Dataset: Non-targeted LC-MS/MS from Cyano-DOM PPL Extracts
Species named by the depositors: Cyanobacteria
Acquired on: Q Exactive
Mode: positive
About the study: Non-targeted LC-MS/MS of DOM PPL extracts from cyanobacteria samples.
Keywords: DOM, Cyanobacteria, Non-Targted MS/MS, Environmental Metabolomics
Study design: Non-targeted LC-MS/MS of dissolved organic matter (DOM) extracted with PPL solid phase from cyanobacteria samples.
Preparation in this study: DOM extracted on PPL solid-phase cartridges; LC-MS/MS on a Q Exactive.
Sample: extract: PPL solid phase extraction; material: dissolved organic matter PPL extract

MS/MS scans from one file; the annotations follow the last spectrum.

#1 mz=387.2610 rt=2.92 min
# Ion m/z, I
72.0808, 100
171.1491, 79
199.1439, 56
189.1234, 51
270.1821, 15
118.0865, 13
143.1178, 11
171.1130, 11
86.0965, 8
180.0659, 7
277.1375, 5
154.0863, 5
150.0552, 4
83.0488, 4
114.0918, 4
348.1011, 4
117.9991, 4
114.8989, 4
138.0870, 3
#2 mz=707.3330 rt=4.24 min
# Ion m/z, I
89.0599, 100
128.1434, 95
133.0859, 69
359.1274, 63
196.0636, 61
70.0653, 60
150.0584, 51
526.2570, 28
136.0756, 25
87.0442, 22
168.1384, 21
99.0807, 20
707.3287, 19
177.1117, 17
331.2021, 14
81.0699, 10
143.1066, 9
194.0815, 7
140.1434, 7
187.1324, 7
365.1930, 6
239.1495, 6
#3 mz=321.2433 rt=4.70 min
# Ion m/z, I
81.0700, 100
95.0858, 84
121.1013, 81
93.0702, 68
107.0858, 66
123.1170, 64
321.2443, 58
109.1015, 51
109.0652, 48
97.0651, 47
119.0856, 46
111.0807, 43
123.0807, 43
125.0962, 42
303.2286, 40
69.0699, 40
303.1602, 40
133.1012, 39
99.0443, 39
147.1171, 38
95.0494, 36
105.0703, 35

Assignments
1 (387.2610): Likely formula C18H34N4O5 ([M+H]+, ion C18H35N4O5+). Class: Polypeptides.
Possible structures for C18H34N4O5 [M+H]+ (probability): 0.14 CC(NC(=O)C(NC(=O)C(NC(=O)C(N)C(C)C)C(C)C)C(C)C)C(=O)O (in silico) | 0.86 something else
Assigned peaks: 72.0808: C4H10N+ | 83.0488: C5H7O+ | 86.0965: C5H12N+ | 114.0918: C6H12NO+ | 118.0865: C5H12NO2+ | 143.1178: C7H15N2O+ | 150.0552: C8H8NO2+ | 154.0863: C8H12NO2+ | 171.1130: C8H15N2O2+ | 171.1491: C9H19N2O+ | 180.0659: C9H10NO3+ | 189.1234: C8H17N2O3+ | 199.1439: C10H19N2O2+ | 270.1821: C13H24N3O3+
2 (707.3330): Likely formula C34H50N4O10S ([M+H]+, ion C34H51N4O10S+). Class: Peptidomimetics.
Possible structures for C34H50N4O10S [M+H]+ (probability): 0.21 CCCCCCCC(N)C(O)C(=O)NC(Cc1ccc(O)cc1)C(=O)N(C)C(CCS(C)(=O)=O)C(=O)NC(Cc1ccc(O)cc1)C(=O)O (in silico) | 0.79 something else
Assigned peaks: 70.0653: C4H8N+ | 81.0699: C6H9+ | 87.0442: C4H7O2+ | 99.0807: C6H11O+ | 128.1434: C8H18N+ | 136.0756: C8H10NO+ | 140.1434: C9H18N+ | 143.1066: C8H15O2+ | 150.0584: C5H12NO2S+ | 168.1384: C10H18NO+ | 187.1324: C10H19O3+ | 194.0815: C10H12NO3+ | 196.0636: C6H14NO4S+ | 331.2021: C19H27N2O3+ | 707.3287: precursor
3 (321.2433): C20H32O3, [M+H]+: 5-(1,2,4a,5-tetramethyl-7-oxo-3,4,8,8a-tetrahydro-2H-naphthalen-1-yl)-3-methylpentanoic acid or an isomer (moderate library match). CC1=CC(=O)CC2C1(C)CCC(C)C2(C)CCC(C)CC(=O)O.
Assigned peaks: 69.0699: C5H9+ | 81.0700: C6H9+ | 93.0702: C7H9+ | 95.0494: C6H7O+ | 95.0858: C7H11+ | 97.0651: C6H9O+ | 105.0703: C8H9+ | 107.0858: C8H11+ | 109.0652: C7H9O+ | 109.1015: C8H13+ | 111.0807: C7H11O+ | 119.0856: C9H11+ | 121.1013: C9H13+ | 123.0807: C8H11O+ | 123.1170: C9H15+ | 133.1012: C10H13+ | 147.1171: C11H15+ | 321.2443: precursor
